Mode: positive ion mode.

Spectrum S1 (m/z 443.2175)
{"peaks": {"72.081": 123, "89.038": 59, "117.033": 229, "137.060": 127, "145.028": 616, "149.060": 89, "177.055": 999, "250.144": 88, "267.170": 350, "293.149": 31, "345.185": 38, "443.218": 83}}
Composition C24H31N2O6+; not identified further. Likely class: Cinnamic acids and derivatives. (p = 1.00). tR 4.7 min.
Peak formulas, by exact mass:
- 443.218 = precursor
- 267.170 = C14H23N2O3+
- 250.144 = C14H20NO3+
- 177.055 = C10H9O3+
- 149.060 = C9H9O2+
- 145.028 = C9H5O2+
- 137.060 = C8H9O2+
- 117.033 = C8H5O+
- 89.038 = C7H5+
- 72.081 = C4H10N+

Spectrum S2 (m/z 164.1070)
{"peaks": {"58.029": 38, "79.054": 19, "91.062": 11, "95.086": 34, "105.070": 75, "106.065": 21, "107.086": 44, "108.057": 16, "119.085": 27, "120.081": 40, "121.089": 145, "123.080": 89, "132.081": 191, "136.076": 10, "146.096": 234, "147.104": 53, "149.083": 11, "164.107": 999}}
Composition C10H14NO+; not identified further. Likely class: Benzene and substituted derivatives. (p = 1.00). tR 4.7 min.
Peak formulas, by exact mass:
- 164.107 = precursor
- 147.104 = C10H13N+•
- 146.096 = C10H12N+ (loss of H2O)
- 136.076 = C8H10NO+ (loss of C2H4)
- 132.081 = C9H10N+ (loss of CH4O)
- 123.080 = C8H11O+ (loss of C2H3N)
- 121.089 = C8H11N+•
- 120.081 = C8H10N+ (loss of C2H4O)
- 119.085 = C9H11+ (loss of CH3NO)
- 107.086 = C8H11+ (loss of C2H3NO)
- 106.065 = C7H8N+ (loss of C3H6O)
- 105.070 = C8H9+ (loss of C2H5NO)
- 95.086 = C7H11+ (loss of C3H3NO)
- 79.054 = C6H7+ (loss of C4H7NO)
- 58.029 = C2H4NO+

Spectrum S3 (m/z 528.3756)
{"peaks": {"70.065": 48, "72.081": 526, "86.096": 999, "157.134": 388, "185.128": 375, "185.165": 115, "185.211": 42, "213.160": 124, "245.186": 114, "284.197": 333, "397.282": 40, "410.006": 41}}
C26H50N5O6+; most likely C26H49N5O6 as [M+H]+. No structure assigned. Likely class: Carboxylic acids and derivatives. (p = 1.00). tR 4.7 min.
Peak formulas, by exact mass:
- 284.197 = C14H26N3O3+
- 245.186 = C12H25N2O3+
- 213.160 = C11H21N2O2+
- 185.165 = C10H21N2O+
- 185.128 = C9H17N2O2+
- 157.134 = C8H17N2O+
- 86.096 = C5H12N+
- 72.081 = C4H10N+
- 70.065 = C4H8N+

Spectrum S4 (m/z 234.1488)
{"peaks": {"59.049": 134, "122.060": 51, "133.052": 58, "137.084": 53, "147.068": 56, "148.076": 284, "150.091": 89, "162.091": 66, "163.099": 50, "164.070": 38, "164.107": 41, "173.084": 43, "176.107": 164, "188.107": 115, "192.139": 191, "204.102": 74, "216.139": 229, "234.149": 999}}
Composition C14H20NO2+; not identified further. (p = 0.97). tR 4.7 min.
Peak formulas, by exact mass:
- 234.149 = precursor
- 216.139 = C14H18NO+ (loss of H2O)
- 204.102 = C12H14NO2+ (loss of C2H6)
- 192.139 = C12H18NO+ (loss of C2H2O)
- 188.107 = C12H14NO+ (loss of C2H6O)
- 176.107 = C11H14NO+ (loss of C3H6O)
- 173.084 = C11H11NO+•
- 164.107 = C10H14NO+ (loss of C4H6O)
- 164.070 = C9H10NO2+ (loss of C5H10)
- 163.099 = C10H13NO+•
- 162.091 = C10H12NO+ (loss of C4H8O)
- 150.091 = C9H12NO+ (loss of C5H8O)
- 148.076 = C9H10NO+ (loss of C5H10O)
- 147.068 = C9H9NO+•
- 137.084 = C8H11NO+•
- 133.052 = C8H7NO+•
- 122.060 = C7H8NO+
- 59.049 = C3H7O+

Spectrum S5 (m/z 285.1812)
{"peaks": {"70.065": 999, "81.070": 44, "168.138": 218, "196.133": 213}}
C14H25N2O4+; most likely C14H24N2O4 as [M+H]+. No structure assigned. (p = 0.90). tR 4.7 min.
Peak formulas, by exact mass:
- 196.133 = C11H18NO2+ (loss of C3H7NO2)
- 168.138 = C10H18NO+
- 81.070 = C6H9+
- 70.065 = C4H8N+
Structure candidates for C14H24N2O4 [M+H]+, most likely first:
- 10% CC(C)CCC(=O)NC(C)C(=O)N1CCCC1C(=O)O (in silico)
- 5% CC(C)CCC(=O)N1CCCC1C(=O)NC(C)C(=O)O (in silico)
- 85% other

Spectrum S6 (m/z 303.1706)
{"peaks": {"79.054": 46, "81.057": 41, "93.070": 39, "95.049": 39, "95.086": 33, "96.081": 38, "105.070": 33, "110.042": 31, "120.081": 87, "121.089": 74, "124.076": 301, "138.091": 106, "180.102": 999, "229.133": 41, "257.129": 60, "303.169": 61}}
Composition C17H23N2O3+; not identified further. (p = 0.99). tR 4.8 min.
Peak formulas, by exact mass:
- 303.169 = precursor
- 229.133 = C14H17N2O+ (loss of C3H6O2)
- 180.102 = C10H14NO2+
- 138.091 = C8H12NO+
- 124.076 = C7H10NO+
- 120.081 = C8H10N+
- 79.054 = C6H7+

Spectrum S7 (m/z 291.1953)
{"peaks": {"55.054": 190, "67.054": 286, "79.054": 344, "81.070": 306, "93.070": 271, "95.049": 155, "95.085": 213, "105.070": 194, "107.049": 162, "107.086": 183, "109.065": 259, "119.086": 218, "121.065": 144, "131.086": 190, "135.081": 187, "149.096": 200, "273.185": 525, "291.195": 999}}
Composition C18H27O3+; not identified further. (p = 1.00). tR 4.8 min.
Peak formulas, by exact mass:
- 291.195 = precursor
- 273.185 = C18H25O2+ (loss of H2O)
- 149.096 = C10H13O+
- 135.081 = C9H11O+
- 131.086 = C10H11+
- 121.065 = C8H9O+
- 119.086 = C9H11+
- 109.065 = C7H9O+
- 107.086 = C8H11+
- 107.049 = C7H7O+
- 105.070 = C8H9+
- 95.085 = C7H11+
- 95.049 = C6H7O+
- 93.070 = C7H9+
- 81.070 = C6H9+
- 79.054 = C6H7+
- 67.054 = C5H7+
- 55.054 = C4H7+

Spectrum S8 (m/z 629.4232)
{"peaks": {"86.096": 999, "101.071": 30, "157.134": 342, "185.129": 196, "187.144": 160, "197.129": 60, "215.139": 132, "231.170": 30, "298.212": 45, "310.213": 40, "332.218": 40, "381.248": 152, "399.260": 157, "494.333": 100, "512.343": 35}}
C30H57N6O8+; most likely C30H56N6O8 as [M+H]+. No structure assigned. (p = 0.99). tR 4.8 min.
Peak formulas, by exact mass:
- 494.333 = C25H44N5O5+
- 399.260 = C19H35N4O5+
- 332.218 = C15H30N3O5+
- 310.213 = C16H28N3O3+
- 298.212 = C15H28N3O3+
- 215.139 = C10H19N2O3+
- 197.129 = C10H17N2O2+
- 187.144 = C9H19N2O2+
- 185.129 = C9H17N2O2+
- 157.134 = C8H17N2O+
- 86.096 = C5H12N+

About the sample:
Source: Mus musculus
Mass spectrometer: Q Exactive
Study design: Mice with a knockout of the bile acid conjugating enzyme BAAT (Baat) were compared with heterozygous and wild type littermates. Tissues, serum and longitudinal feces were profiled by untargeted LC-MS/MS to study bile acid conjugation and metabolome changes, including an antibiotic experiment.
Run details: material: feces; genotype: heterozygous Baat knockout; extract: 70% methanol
Study: BAAT knockout mouse metabolome
